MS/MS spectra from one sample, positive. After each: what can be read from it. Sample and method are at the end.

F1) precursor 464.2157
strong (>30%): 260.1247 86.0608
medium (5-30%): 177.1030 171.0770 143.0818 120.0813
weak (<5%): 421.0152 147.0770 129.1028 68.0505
Ion C21H30N5O7+, likely [M+H]+ of C21H29N5O7; structure open. Class: Carboxylic acids and derivatives. (p = 0.99). Elutes at 2.9 min.
Peak formulas, by exact mass: 68.0505 = C4H6N+; 86.0608 = C4H8NO+; 120.0813 = C8H10N+; 143.0818 = C6H11N2O2+; 147.0770 = C5H11N2O3+; 171.0770 = C7H11N2O3+; 177.1030 = C10H13N2O+; 260.1247 = C10H18N3O5+
Ranked candidates for C21H29N5O7 [M+H]+: CC(NC(=O)CNC(=O)C1CC(O)CN1C(=O)C(Cc1ccccc1)NC(=O)CN)C(=O)O (in silico): 22%; not listed: 78%

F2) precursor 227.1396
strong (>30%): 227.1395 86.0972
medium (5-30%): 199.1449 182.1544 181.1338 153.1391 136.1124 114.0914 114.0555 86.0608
Ion C11H19N2O3+, likely [M+H]+ of C11H18N2O3; structure open. Class: Carboxylic acids and derivatives. (p = 0.84). Elutes at 3.0 min.
Peak formulas, by exact mass: 86.0608 = C4H8NO+; 86.0972 = C5H12N+; 114.0555 = C5H8NO2+; 114.0914 = C6H12NO+; 136.1124 = C9H14N+; 153.1391 = C9H17N2+; 181.1338 = C10H17N2O+; 199.1449 = C10H19N2O2+; 227.1395 = C11H19N2O3+ (precursor)
Ranked candidates for C11H18N2O3 [M+H]+: cyclo(L-Leu-L-4-Hyp), CC(C)CC1NC(=O)C2CC(O)CN2C1=O: 15%; CC(C)CC1NC(=O)C2C(O)CCN2C1=O: 11%; CCC(C)C1NC(=O)C2CC(O)CN2C1=O: 6%; CCC(C)C1NC(=O)C2C(O)CCN2C1=O: 4%; CC(C)CC1N=C(O)C2CCC(O)N2C1=O: 3%; not listed: 61%

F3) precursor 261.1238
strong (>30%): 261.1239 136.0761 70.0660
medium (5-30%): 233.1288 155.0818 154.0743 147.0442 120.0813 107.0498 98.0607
[M+H]+, C14H16N2O3, O=C1NC(Cc2ccc(O)cc2)C(=O)N2CCCC12, cyclo(tyrosyl-prolyl) [level 2]. Elutes at 3.0 min.
Peak formulas, by exact mass: 70.0660 = C4H8N+ pyrrolinium (proline/pyrrolidine immonium); 98.0607 = C5H8NO+; 107.0498 = C7H7O+ hydroxybenzyl; 136.0761 = C8H10NO+ tyrosine immonium; 147.0442 = C9H7O2+; 155.0818 = C7H11N2O2+; 233.1288 = C13H17N2O2+; 261.1239 = C14H17N2O3+ (precursor)

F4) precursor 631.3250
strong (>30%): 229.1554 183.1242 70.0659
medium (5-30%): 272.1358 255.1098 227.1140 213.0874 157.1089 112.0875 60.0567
Ion C26H47N8O8S+, likely [M+H]+ of C26H46N8O8S; structure open. Class: Polypeptides. (p = 0.93). Elutes at 3.1 min.
Peak formulas, by exact mass: 70.0659 = C4H8N+; 112.0875 = C5H10N3+; 157.1089 = C6H13N4O+; 183.1242 = C8H15N4O+; 213.0874 = C9H13N2O4+; 229.1554 = C11H21N2O3+; 255.1098 = C10H15N4O4+
Ranked candidates for C26H46N8O8S [M+H]+: CSCCC(NC(=O)C(CC(=O)O)NC(=O)C(N)CCCNC(=N)N)C(=O)N1CCCC1C(=O)NC(CC(C)C)C(=O)O (in silico): 11%; not listed: 89%

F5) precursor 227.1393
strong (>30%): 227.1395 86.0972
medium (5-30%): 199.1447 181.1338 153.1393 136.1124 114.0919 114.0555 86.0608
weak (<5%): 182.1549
Ion C11H19N2O3+, likely [M+H]+ of C11H18N2O3; structure open. Class: Carboxylic acids and derivatives. (p = 0.85). Elutes at 3.1 min.
Peak formulas, by exact mass: 86.0608 = C4H8NO+; 86.0972 = C5H12N+; 114.0555 = C5H8NO2+; 114.0919 = C6H12NO+; 136.1124 = C9H14N+; 153.1393 = C9H17N2+; 181.1338 = C10H17N2O+; 199.1447 = C10H19N2O2+; 227.1395 = C11H19N2O3+ (precursor)
Ranked candidates for C11H18N2O3 [M+H]+: cyclo(L-Leu-L-4-Hyp), CC(C)CC1NC(=O)C2CC(O)CN2C1=O: 15%; CC(C)CC1NC(=O)C2C(O)CCN2C1=O: 11%; CCC(C)C1NC(=O)C2CC(O)CN2C1=O: 6%; CCC(C)C1NC(=O)C2C(O)CCN2C1=O: 4%; CC(C)CC1N=C(O)C2CCC(O)N2C1=O: 3%; not listed: 61%

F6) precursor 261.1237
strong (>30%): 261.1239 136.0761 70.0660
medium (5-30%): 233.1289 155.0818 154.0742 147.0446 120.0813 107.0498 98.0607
Level 2: cyclo(tyrosyl-prolyl) | C14H16N2O3 | [M+H]+ | O=C1NC(Cc2ccc(O)cc2)C(=O)N2CCCC12 A positional isomer or stereoisomer could give the same spectrum. Class: Carboxylic acids and derivatives. Elutes at 3.1 min.
Peak formulas, by exact mass: 70.0660 = C4H8N+ pyrrolinium (proline/pyrrolidine immonium); 98.0607 = C5H8NO+; 107.0498 = C7H7O+ hydroxybenzyl; 136.0761 = C8H10NO+ tyrosine immonium; 147.0446 = C9H7O2+; 155.0818 = C7H11N2O2+; 233.1289 = C13H17N2O2+; 261.1239 = C14H17N2O3+ (precursor)

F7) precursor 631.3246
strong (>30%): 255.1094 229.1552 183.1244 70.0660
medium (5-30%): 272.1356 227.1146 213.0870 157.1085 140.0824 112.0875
Ion C26H47N8O8S+, likely [M+H]+ of C26H46N8O8S; structure open. Class: Polypeptides. (p = 0.93). Elutes at 3.2 min.
Peak formulas, by exact mass: 70.0660 = C4H8N+; 112.0875 = C5H10N3+; 140.0824 = C6H10N3O+; 157.1085 = C6H13N4O+; 183.1244 = C8H15N4O+; 213.0870 = C9H13N2O4+; 227.1146 = C9H15N4O3+; 229.1552 = C11H21N2O3+
Ranked candidates for C26H46N8O8S [M+H]+: CSCCC(NC(=O)C(CC(=O)O)NC(=O)C(N)CCCNC(=N)N)C(=O)N1CCCC1C(=O)NC(CC(C)C)C(=O)O (in silico): 11%; not listed: 89%

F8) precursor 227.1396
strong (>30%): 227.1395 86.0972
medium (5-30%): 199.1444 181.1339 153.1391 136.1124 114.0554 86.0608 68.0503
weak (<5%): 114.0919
Ion C11H19N2O3+, likely [M+H]+ of C11H18N2O3; structure open. Class: Carboxylic acids and derivatives. (p = 0.94). Elutes at 3.2 min.
Peak formulas, by exact mass: 68.0503 = C4H6N+; 86.0608 = C4H8NO+; 86.0972 = C5H12N+; 114.0554 = C5H8NO2+; 114.0919 = C6H12NO+; 136.1124 = C9H14N+; 153.1391 = C9H17N2+; 181.1339 = C10H17N2O+; 199.1444 = C10H19N2O2+; 227.1395 = C11H19N2O3+ (precursor)
Ranked candidates for C11H18N2O3 [M+H]+: CC(C)CC1NC(=O)C2C(O)CCN2C1=O: 27%; cyclo(L-Leu-L-4-Hyp), CC(C)CC1NC(=O)C2CC(O)CN2C1=O: 12%; cyclo(2-Hydroxy-Pro-Leu), CC(C)CC1NC(=O)C2(O)CCCN2C1=O: 9%; CCC(C)C1NC(=O)C2C(O)CCN2C1=O: 6%; CC(C)CC1N=C(O)C2CCC(O)N2C1=O: 6%; not listed: 40%

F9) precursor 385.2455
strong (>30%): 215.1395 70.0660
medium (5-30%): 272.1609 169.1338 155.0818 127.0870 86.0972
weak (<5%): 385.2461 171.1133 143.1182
Ion C18H33N4O5+, likely [M+H]+ of C18H32N4O5; structure open. Class: Polypeptides. (p = 0.99). Elutes at 3.2 min.
Peak formulas, by exact mass: 70.0660 = C4H8N+; 86.0972 = C5H12N+; 127.0870 = C6H11N2O+; 155.0818 = C7H11N2O2+; 169.1338 = C9H17N2O+; 215.1395 = C10H19N2O3+; 272.1609 = C12H22N3O4+; 385.2461 = C18H33N4O5+ (precursor)
Ranked candidates for C18H32N4O5 [M+H]+: CC(C)CC(N)C(=O)NCC(=O)N1CCCC1C(=O)NC(C(=O)O)C(C)C (in silico): 11%; CCC(C)C(N)C(=O)NCC(=O)N1CCCC1C(=O)NC(C(=O)O)C(C)C (in silico): 9%; not listed: 80%

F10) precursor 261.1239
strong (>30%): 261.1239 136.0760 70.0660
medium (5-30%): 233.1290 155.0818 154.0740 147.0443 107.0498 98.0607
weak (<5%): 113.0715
C14H16N2O3, seen as [M+H]+. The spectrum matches cyclo(tyrosyl-prolyl), O=C1NC(Cc2ccc(O)cc2)C(=O)N2CCCC12 (MSI level 2). Class: Carboxylic acids and derivatives. Elutes at 3.2 min.
Peak formulas, by exact mass: 70.0660 = C4H8N+ pyrrolinium (proline/pyrrolidine immonium); 98.0607 = C5H8NO+; 107.0498 = C7H7O+ hydroxybenzyl; 113.0715 = C5H9N2O+; 136.0760 = C8H10NO+ tyrosine immonium; 147.0443 = C9H7O2+; 155.0818 = C7H11N2O2+; 233.1290 = C13H17N2O2+; 261.1239 = C14H17N2O3+ (precursor)

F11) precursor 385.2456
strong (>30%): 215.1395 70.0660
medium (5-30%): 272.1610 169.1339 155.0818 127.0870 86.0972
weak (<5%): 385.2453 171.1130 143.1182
Ion C18H33N4O5+, likely [M+H]+ of C18H32N4O5; structure open. Class: Polypeptides. (p = 0.99). Elutes at 3.3 min.
Peak formulas, by exact mass: 70.0660 = C4H8N+; 86.0972 = C5H12N+; 127.0870 = C6H11N2O+; 155.0818 = C7H11N2O2+; 169.1339 = C9H17N2O+; 215.1395 = C10H19N2O3+; 272.1610 = C12H22N3O4+; 385.2453 = C18H33N4O5+ (precursor)
Ranked candidates for C18H32N4O5 [M+H]+: CC(C)CC(N)C(=O)NCC(=O)N1CCCC1C(=O)NC(C(=O)O)C(C)C (in silico): 11%; CCC(C)C(N)C(=O)NCC(=O)N1CCCC1C(=O)NC(C(=O)O)C(C)C (in silico): 9%; not listed: 80%

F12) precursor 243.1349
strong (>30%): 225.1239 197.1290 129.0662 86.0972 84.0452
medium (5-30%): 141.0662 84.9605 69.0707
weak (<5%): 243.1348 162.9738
Ion C11H19N2O4+, likely [M+H]+ of C11H18N2O4; structure open. Class: Carboxylic acids and derivatives. (p = 0.84). Elutes at 3.3 min.
Peak formulas, by exact mass: 69.0707 = C5H9+; 84.0452 = C4H6NO+; 86.0972 = C5H12N+; 129.0662 = C5H9N2O2+; 141.0662 = C6H9N2O2+; 197.1290 = C10H17N2O2+; 225.1239 = C11H17N2O3+; 243.1348 = C11H19N2O4+ (precursor)
Ranked candidates for C11H18N2O4 [M+H]+: 3-(5-butan-2-yl-3,6-dioxopiperazin-2-yl)propanoic acid, CCC(C)C1NC(=O)C(CCC(=O)O)NC1=O: 7%; PyroglutamylIsoleucine, CCC(C)C(NC(=O)C1CCC(=O)N1)C(=O)O: 6%; Pyroglutamylleucine, CC(C)CC(NC(=O)C1CCC(=O)N1)C(=O)O: 5%; not listed: 82%

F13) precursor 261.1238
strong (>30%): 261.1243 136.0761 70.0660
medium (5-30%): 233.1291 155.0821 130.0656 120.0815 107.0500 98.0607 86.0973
[M+H]+ of C14H16N2O3: cyclo(tyrosyl-prolyl), O=C1NC(Cc2ccc(O)cc2)C(=O)N2CCCC12, or an isomer much like it. (p = 0.95). Elutes at 3.3 min.
Peak formulas, by exact mass: 70.0660 = C4H8N+; 86.0973 = C5H12N+; 98.0607 = C5H8NO+; 107.0500 = C7H7O+; 120.0815 = C8H10N+; 130.0656 = C9H8N+; 136.0761 = C8H10NO+; 155.0821 = C7H11N2O2+; 233.1291 = C13H17N2O2+; 261.1243 = C14H17N2O3+ (precursor)
Ranked candidates for C14H16N2O3 [M+H]+: cyclo(tyrosyl-prolyl), O=C1NC(Cc2ccc(O)cc2)C(=O)N2CCCC12: 95%; not listed: 5%

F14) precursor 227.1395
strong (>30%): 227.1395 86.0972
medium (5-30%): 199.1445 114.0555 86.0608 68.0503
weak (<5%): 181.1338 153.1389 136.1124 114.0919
Composition C11H19N2O3+; not identified further. Class: Carboxylic acids and derivatives. (p = 1.00). Elutes at 3.4 min.
Peak formulas, by exact mass: 68.0503 = C4H6N+; 86.0608 = C4H8NO+; 86.0972 = C5H12N+; 114.0555 = C5H8NO2+; 114.0919 = C6H12NO+; 136.1124 = C9H14N+; 153.1389 = C9H17N2+; 181.1338 = C10H17N2O+; 199.1445 = C10H19N2O2+; 227.1395 = C11H19N2O3+ (precursor)

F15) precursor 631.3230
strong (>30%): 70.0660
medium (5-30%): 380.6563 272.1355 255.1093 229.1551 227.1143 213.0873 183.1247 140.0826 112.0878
Ion C26H47N8O8S+, likely [M+H]+ of C26H46N8O8S; structure open. Class: Polypeptides. (p = 0.91). Elutes at 3.4 min.
Peak formulas, by exact mass: 70.0660 = C4H8N+; 112.0878 = C5H10N3+; 140.0826 = C6H10N3O+; 183.1247 = C8H15N4O+; 213.0873 = C9H13N2O4+; 229.1551 = C11H21N2O3+
Ranked candidates for C26H46N8O8S [M+H]+: CSCCC(NC(=O)C(CC(=O)O)NC(=O)C(N)CCCNC(=N)N)C(=O)N1CCCC1C(=O)NC(CC(C)C)C(=O)O (in silico): 11%; not listed: 89%

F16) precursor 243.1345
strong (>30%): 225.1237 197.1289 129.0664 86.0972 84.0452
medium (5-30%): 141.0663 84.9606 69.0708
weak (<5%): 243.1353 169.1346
Composition C11H19N2O4+; not identified further. Class: Carboxylic acids and derivatives. Possibly formed in the source. (p = 1.00). Elutes at 3.4 min.
Peak formulas, by exact mass: 69.0708 = C5H9+; 84.0452 = C4H6NO+; 86.0972 = C5H12N+; 129.0664 = C5H9N2O2+; 141.0663 = C6H9N2O2+; 197.1289 = C10H17N2O2+; 225.1237 = C11H17N2O3+; 243.1353 = C11H19N2O4+ (precursor)

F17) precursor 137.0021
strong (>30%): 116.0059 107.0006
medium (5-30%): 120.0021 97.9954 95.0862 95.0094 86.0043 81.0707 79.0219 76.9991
Unassigned. Elutes at 3.4 min.

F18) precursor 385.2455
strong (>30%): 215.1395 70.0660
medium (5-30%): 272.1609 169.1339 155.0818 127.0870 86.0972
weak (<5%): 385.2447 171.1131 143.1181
Ion C18H33N4O5+, likely [M+H]+ of C18H32N4O5; structure open. Class: Polypeptides. (p = 0.99). Elutes at 3.5 min.
Peak formulas, by exact mass: 70.0660 = C4H8N+; 86.0972 = C5H12N+; 127.0870 = C6H11N2O+; 155.0818 = C7H11N2O2+; 169.1339 = C9H17N2O+; 215.1395 = C10H19N2O3+; 272.1609 = C12H22N3O4+; 385.2447 = C18H33N4O5+ (precursor)
Ranked candidates for C18H32N4O5 [M+H]+: CC(C)CC(N)C(=O)NCC(=O)N1CCCC1C(=O)NC(C(=O)O)C(C)C (in silico): 11%; CCC(C)C(N)C(=O)NCC(=O)N1CCCC1C(=O)NC(C(=O)O)C(C)C (in silico): 9%; not listed: 80%

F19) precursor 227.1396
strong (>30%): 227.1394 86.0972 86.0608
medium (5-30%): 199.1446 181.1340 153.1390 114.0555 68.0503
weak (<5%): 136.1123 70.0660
Composition C11H19N2O3+; not identified further. Class: Carboxylic acids and derivatives. (p = 1.00). Elutes at 3.5 min.
Peak formulas, by exact mass: 68.0503 = C4H6N+; 70.0660 = C4H8N+; 86.0608 = C4H8NO+; 86.0972 = C5H12N+; 114.0555 = C5H8NO2+; 136.1123 = C9H14N+; 153.1390 = C9H17N2+; 181.1340 = C10H17N2O+; 199.1446 = C10H19N2O2+; 227.1394 = C11H19N2O3+ (precursor)

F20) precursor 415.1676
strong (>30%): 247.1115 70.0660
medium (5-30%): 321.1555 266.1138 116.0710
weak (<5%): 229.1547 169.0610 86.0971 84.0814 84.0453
Ion C17H27N4O6S+, likely [M+H]+ of C17H26N4O6S; structure open. Class: Polypeptides. (p = 0.96). Elutes at 3.5 min.
Peak formulas, by exact mass: 70.0660 = C4H8N+; 116.0710 = C5H10NO2+; 247.1115 = C10H19N2O3S+; 266.1138 = C12H16N3O4+
Ranked candidates for C17H26N4O6S [M+H]+: CSCCC(NC(=O)C1CCCN1C(=O)CNC(=O)C1CCC(=O)N1)C(=O)O (in silico): 21%; not listed: 79%

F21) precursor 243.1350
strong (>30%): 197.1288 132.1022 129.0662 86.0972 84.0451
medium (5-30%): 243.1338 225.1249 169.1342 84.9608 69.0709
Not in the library, but it fragments like Pyroglutamylvaline (CC(C)C(NC(=O)C1CCC(=O)N1)C(=O)O) offset by +14.0157 = +CH2. Ion C11H19N2O4+, neutral C11H18N2O4. Most simply one more CH2 (methylated form or homolog), position undetermined. The link is tentative. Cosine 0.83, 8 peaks. Elutes at 3.5 min.
Peak formulas, by exact mass: 69.0709 = C5H9+; 84.0451 = C4H6NO+; 86.0972 = C5H12N+; 129.0662 = C5H9N2O2+; 132.1022 = C6H14NO2+; 169.1342 = C9H17N2O+; 197.1288 = C10H17N2O2+; 225.1249 = C11H17N2O3+; 243.1338 = C11H19N2O4+ (precursor)

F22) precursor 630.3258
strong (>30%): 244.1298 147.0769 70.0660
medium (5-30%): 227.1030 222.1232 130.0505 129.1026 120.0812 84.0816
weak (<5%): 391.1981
Ion C30H44N7O8+, likely [M+H]+ of C30H43N7O8; structure open. Class: Polypeptides. (p = 0.99). Elutes at 3.6 min.
Peak formulas, by exact mass: 70.0660 = C4H8N+; 84.0816 = C5H10N+; 120.0812 = C8H10N+; 129.1026 = C6H13N2O+; 130.0505 = C5H8NO3+; 147.0769 = C5H11N2O3+; 227.1030 = C10H15N2O4+; 244.1298 = C10H18N3O4+; 391.1981 = C19H27N4O5+
Ranked candidates for C30H43N7O8 [M+H]+: NCCCCC(NC(=O)C1CCC(=O)N1)C(=O)NC(Cc1ccccc1)C(=O)N1CCCC1C(=O)NC(CCC(N)=O)C(=O)O (in silico): 23%; not listed: 77%

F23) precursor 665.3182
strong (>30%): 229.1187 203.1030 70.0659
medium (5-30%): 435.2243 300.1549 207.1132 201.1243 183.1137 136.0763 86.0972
Ion C30H45N6O11+, likely [M+H]+ of C30H44N6O11; structure open. Class: Polypeptides. (p = 1.00). Elutes at 3.6 min.
Peak formulas, by exact mass: 70.0659 = C4H8N+; 86.0972 = C5H12N+; 136.0763 = C8H10NO+; 183.1137 = C9H15N2O2+; 201.1243 = C9H17N2O3+; 203.1030 = C8H15N2O4+; 207.1132 = C11H15N2O2+; 229.1187 = C10H17N2O4+; 300.1549 = C11H20N6O4+•
Ranked candidates for C30H44N6O11 [M+H]+: CC(C)CC(N)C(=O)NC(CC(=O)O)C(=O)NC(C)C(=O)NC(Cc1ccc(O)cc1)C(=O)N1CCCC1C(=O)NC(CO)C(=O)O (in silico): 14%; not listed: 86%

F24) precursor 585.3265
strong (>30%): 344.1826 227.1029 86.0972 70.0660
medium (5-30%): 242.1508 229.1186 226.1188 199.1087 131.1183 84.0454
Ion C26H45N6O9+, likely [M+H]+ of C26H44N6O9; structure open. (p = 0.96). Elutes at 3.6 min.
Peak formulas, by exact mass: 70.0660 = C4H8N+; 84.0454 = C4H6NO+; 86.0972 = C5H12N+; 131.1183 = C6H15N2O+; 199.1087 = C9H15N2O3+; 226.1188 = C10H16N3O3+; 227.1029 = C10H15N2O4+; 229.1186 = C10H17N2O4+; 242.1508 = C11H20N3O3+; 344.1826 = C15H26N3O6+
Ranked candidates for C26H44N6O9 [M+H]+: CC(C)CC(N)C(=O)NC(CCC(N)=O)C(=O)N1CCCC1C(=O)NC(CCC(=O)O)C(=O)NC(C(=O)O)C(C)C (in silico): 10%; not listed: 90%

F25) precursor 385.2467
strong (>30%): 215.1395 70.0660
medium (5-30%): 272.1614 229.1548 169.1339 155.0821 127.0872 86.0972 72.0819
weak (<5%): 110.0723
Ion C18H33N4O5+, likely [M+H]+ of C18H32N4O5; structure open. Class: Polypeptides. (p = 0.99). Elutes at 3.6 min.
Peak formulas, by exact mass: 70.0660 = C4H8N+; 72.0819 = C4H10N+; 86.0972 = C5H12N+; 127.0872 = C6H11N2O+; 155.0821 = C7H11N2O2+; 169.1339 = C9H17N2O+; 215.1395 = C10H19N2O3+; 229.1548 = C11H21N2O3+; 272.1614 = C12H22N3O4+
Ranked candidates for C18H32N4O5 [M+H]+: CC(C)CC(N)C(=O)NCC(=O)N1CCCC1C(=O)NC(C(=O)O)C(C)C (in silico): 11%; CCC(C)C(N)C(=O)NCC(=O)N1CCCC1C(=O)NC(C(=O)O)C(C)C (in silico): 9%; not listed: 80%

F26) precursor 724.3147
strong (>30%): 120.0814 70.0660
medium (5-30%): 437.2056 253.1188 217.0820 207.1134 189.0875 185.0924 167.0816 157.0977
Ion C31H46N7O13+, likely [M+H]+ of C31H45N7O13; structure open. Class: Polypeptides. (p = 0.93). Elutes at 3.6 min.
Peak formulas, by exact mass: 70.0660 = C4H8N+; 120.0814 = C8H10N+; 157.0977 = C7H13N2O2+; 167.0816 = C8H11N2O2+; 185.0924 = C8H13N2O3+; 189.0875 = C7H13N2O4+; 207.1134 = C11H15N2O2+; 217.0820 = C8H13N2O5+; 253.1188 = C12H17N2O4+; 437.2056 = C20H29N4O7+
Ranked candidates for C31H45N7O13 [M+H]+: CC(NC(=O)C(CC(=O)O)NC(=O)C(N)C(C)O)C(=O)N1CCCC1C(=O)NC(CO)C(=O)NC(Cc1ccccc1)C(=O)NC(CO)C(=O)O (in silico): 20%; not listed: 80%

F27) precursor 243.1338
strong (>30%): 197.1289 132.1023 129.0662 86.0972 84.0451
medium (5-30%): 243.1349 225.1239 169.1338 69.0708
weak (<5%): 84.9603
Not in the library, but it fragments like Pyroglutamylvaline (CC(C)C(NC(=O)C1CCC(=O)N1)C(=O)O) offset by +14.0157 = +CH2. Likely C11H18N2O4, observed as [M+H]+. Most simply one more CH2 (methylated form or homolog), position undetermined. Treat the relationship as a lead only. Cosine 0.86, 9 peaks. Elutes at 3.7 min.
Peak formulas, by exact mass: 69.0708 = C5H9+; 84.0451 = C4H6NO+; 86.0972 = C5H12N+; 129.0662 = C5H9N2O2+; 132.1023 = C6H14NO2+; 169.1338 = C9H17N2O+; 197.1289 = C10H17N2O2+; 225.1239 = C11H17N2O3+; 243.1349 = C11H19N2O4+ (precursor)

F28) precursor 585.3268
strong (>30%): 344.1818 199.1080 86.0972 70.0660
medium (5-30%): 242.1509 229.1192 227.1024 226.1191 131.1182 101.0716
Ion C26H45N6O9+, likely [M+H]+ of C26H44N6O9; structure open. Class: Carboxylic acids and derivatives. (p = 0.96). Elutes at 3.7 min.
Peak formulas, by exact mass: 70.0660 = C4H8N+; 86.0972 = C5H12N+; 101.0716 = C4H9N2O+; 131.1182 = C6H15N2O+; 199.1080 = C9H15N2O3+; 226.1191 = C10H16N3O3+; 227.1024 = C8H13N5O3+•; 229.1192 = C10H17N2O4+; 242.1509 = C11H20N3O3+
Ranked candidates for C26H44N6O9 [M+H]+: CC(C)CC(N)C(=O)NC(CCC(N)=O)C(=O)N1CCCC1C(=O)NC(CCC(=O)O)C(=O)NC(C(=O)O)C(C)C (in silico): 10%; not listed: 90%

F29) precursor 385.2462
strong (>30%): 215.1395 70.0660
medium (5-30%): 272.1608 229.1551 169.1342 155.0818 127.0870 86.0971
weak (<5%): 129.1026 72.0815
Ion C18H33N4O5+, likely [M+H]+ of C18H32N4O5; structure open. (p = 0.99). Elutes at 3.7 min.
Peak formulas, by exact mass: 70.0660 = C4H8N+; 86.0971 = C5H12N+; 127.0870 = C6H11N2O+; 129.1026 = C6H13N2O+; 155.0818 = C7H11N2O2+; 169.1342 = C9H17N2O+; 215.1395 = C10H19N2O3+; 229.1551 = C11H21N2O3+; 272.1608 = C12H22N3O4+
Ranked candidates for C18H32N4O5 [M+H]+: CC(C)CC(N)C(=O)NCC(=O)N1CCCC1C(=O)NC(C(=O)O)C(C)C (in silico): 11%; CCC(C)C(N)C(=O)NCC(=O)N1CCCC1C(=O)NC(C(=O)O)C(C)C (in silico): 9%; not listed: 80%

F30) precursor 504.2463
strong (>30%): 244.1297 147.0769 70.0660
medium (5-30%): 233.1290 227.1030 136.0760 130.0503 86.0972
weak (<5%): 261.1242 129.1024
Composition C24H34N5O7+; not identified further. Class: Polypeptides. (p = 1.00). Elutes at 3.7 min.
Peak formulas, by exact mass: 70.0660 = C4H8N+; 86.0972 = C5H12N+; 130.0503 = C5H8NO3+; 136.0760 = C8H10NO+; 147.0769 = C5H11N2O3+; 227.1030 = C10H15N2O4+; 233.1290 = C13H17N2O2+; 244.1297 = C10H18N3O4+

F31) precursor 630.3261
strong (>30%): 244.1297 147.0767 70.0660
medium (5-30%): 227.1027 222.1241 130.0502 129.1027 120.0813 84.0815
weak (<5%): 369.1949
Ion C30H44N7O8+, likely [M+H]+ of C30H43N7O8; structure open. Class: Polypeptides. (p = 0.99). Elutes at 3.7 min.
Peak formulas, by exact mass: 70.0660 = C4H8N+; 84.0815 = C5H10N+; 120.0813 = C8H10N+; 129.1027 = C6H13N2O+; 130.0502 = C5H8NO3+; 147.0767 = C5H11N2O3+; 222.1241 = C11H16N3O2+; 227.1027 = C10H15N2O4+; 244.1297 = C10H18N3O4+
Ranked candidates for C30H43N7O8 [M+H]+: NCCCCC(NC(=O)C1CCC(=O)N1)C(=O)NC(Cc1ccccc1)C(=O)N1CCCC1C(=O)NC(CCC(N)=O)C(=O)O (in silico): 23%; not listed: 77%

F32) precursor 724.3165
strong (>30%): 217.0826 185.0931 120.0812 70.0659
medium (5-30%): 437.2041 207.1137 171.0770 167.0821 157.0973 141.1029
Ion C31H46N7O13+, likely [M+H]+ of C31H45N7O13; structure open. Class: Polypeptides. (p = 0.92). Elutes at 3.8 min.
Peak formulas, by exact mass: 70.0659 = C4H8N+; 120.0812 = C8H10N+; 141.1029 = C7H13N2O+; 157.0973 = C7H13N2O2+; 167.0821 = C8H11N2O2+; 171.0770 = C7H11N2O3+; 185.0931 = C8H13N2O3+; 207.1137 = C11H15N2O2+; 217.0826 = C8H13N2O5+
Ranked candidates for C31H45N7O13 [M+H]+: CC(NC(=O)C(CC(=O)O)NC(=O)C(N)C(C)O)C(=O)N1CCCC1C(=O)NC(CO)C(=O)NC(Cc1ccccc1)C(=O)NC(CO)C(=O)O (in silico): 20%; not listed: 80%

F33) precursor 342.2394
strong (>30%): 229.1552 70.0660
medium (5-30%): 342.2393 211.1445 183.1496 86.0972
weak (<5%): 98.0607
C17H31N3O4, seen as [M+H]+. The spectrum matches diprotin A, O=C(NC(C(=O)O)C(C)CC)C1CCCN1C(=O)C(N)C(C)CC (MSI level 2). No standard was run, so an isomer is possible. Belongs to Organic acids and derivatives > Carboxylic acids and derivatives. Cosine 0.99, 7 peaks. Elutes at 3.8 min.
Peak formulas, by exact mass: 70.0660 = C4H8N+; 86.0972 = C5H12N+; 98.0607 = C5H8NO+; 183.1496 = C10H19N2O+; 211.1445 = C11H19N2O2+; 229.1552 = C11H21N2O3+; 342.2393 = C17H32N3O4+ (precursor)

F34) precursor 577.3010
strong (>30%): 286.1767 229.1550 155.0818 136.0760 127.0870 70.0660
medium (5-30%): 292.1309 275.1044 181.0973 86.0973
Ion C27H41N6O8+, likely [M+H]+ of C27H40N6O8; structure open. Class: Polypeptides. (p = 0.97). Elutes at 3.8 min.
Peak formulas, by exact mass: 70.0660 = C4H8N+; 86.0973 = C5H12N+; 127.0870 = C6H11N2O+; 136.0760 = C8H10NO+; 155.0818 = C7H11N2O2+; 181.0973 = C9H13N2O2+; 229.1550 = C11H21N2O3+; 286.1767 = C13H24N3O4+; 292.1309 = C14H18N3O4+

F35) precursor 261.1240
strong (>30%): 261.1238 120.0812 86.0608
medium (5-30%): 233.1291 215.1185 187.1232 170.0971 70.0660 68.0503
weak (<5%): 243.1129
Composition C14H17N2O3+; not identified further. (p = 1.00). Elutes at 3.8 min.
Peak formulas, by exact mass: 68.0503 = C4H6N+; 70.0660 = C4H8N+; 86.0608 = C4H8NO+; 120.0812 = C8H10N+; 170.0971 = C12H12N+; 187.1232 = C12H15N2+; 215.1185 = C13H15N2O+; 233.1291 = C13H17N2O2+; 261.1238 = C14H17N2O3+ (precursor)

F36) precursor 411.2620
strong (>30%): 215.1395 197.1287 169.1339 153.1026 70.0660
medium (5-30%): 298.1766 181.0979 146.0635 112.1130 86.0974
Ion C20H35N4O5+, likely [M+H]+ of C20H34N4O5; structure open. Class: Polypeptides. (p = 0.98). Elutes at 3.8 min.
Peak formulas, by exact mass: 70.0660 = C4H8N+; 86.0974 = C5H12N+; 112.1130 = C7H14N+; 153.1026 = C8H13N2O+; 169.1339 = C9H17N2O+; 181.0979 = C9H13N2O2+; 197.1287 = C10H17N2O2+; 215.1395 = C10H19N2O3+; 298.1766 = C14H24N3O4+

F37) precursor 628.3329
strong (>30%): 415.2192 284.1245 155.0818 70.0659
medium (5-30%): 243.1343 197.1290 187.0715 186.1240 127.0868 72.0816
Ion C27H46N7O10+, likely [M+H]+ of C27H45N7O10; structure open. Class: Carboxylic acids and derivatives. (p = 0.93). Elutes at 3.8 min.
Peak formulas, by exact mass: 70.0659 = C4H8N+; 72.0816 = C4H10N+; 127.0868 = C6H11N2O+; 155.0818 = C7H11N2O2+; 186.1240 = C8H16N3O2+; 187.0715 = C7H11N2O4+; 197.1290 = C10H17N2O2+; 243.1343 = C11H19N2O4+; 284.1245 = C12H18N3O5+

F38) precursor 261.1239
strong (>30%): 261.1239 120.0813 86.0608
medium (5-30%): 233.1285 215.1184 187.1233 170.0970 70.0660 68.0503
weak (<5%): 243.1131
Composition C14H17N2O3+; not identified further. Class: Carboxylic acids and derivatives. Possibly formed in the source. (p = 1.00). Elutes at 3.9 min.
Peak formulas, by exact mass: 68.0503 = C4H6N+; 70.0660 = C4H8N+; 86.0608 = C4H8NO+; 120.0813 = C8H10N+; 170.0970 = C12H12N+; 187.1233 = C12H15N2+; 215.1184 = C13H15N2O+; 233.1285 = C13H17N2O2+; 243.1131 = C14H15N2O2+; 261.1239 = C14H17N2O3+ (precursor)

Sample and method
Mass spectrometer: Q Exactive
Run type: medium control
Extract: methanol-water 1:1
Treatment: chemical mixture added
Method: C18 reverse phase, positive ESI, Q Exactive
Time: 0 h
Data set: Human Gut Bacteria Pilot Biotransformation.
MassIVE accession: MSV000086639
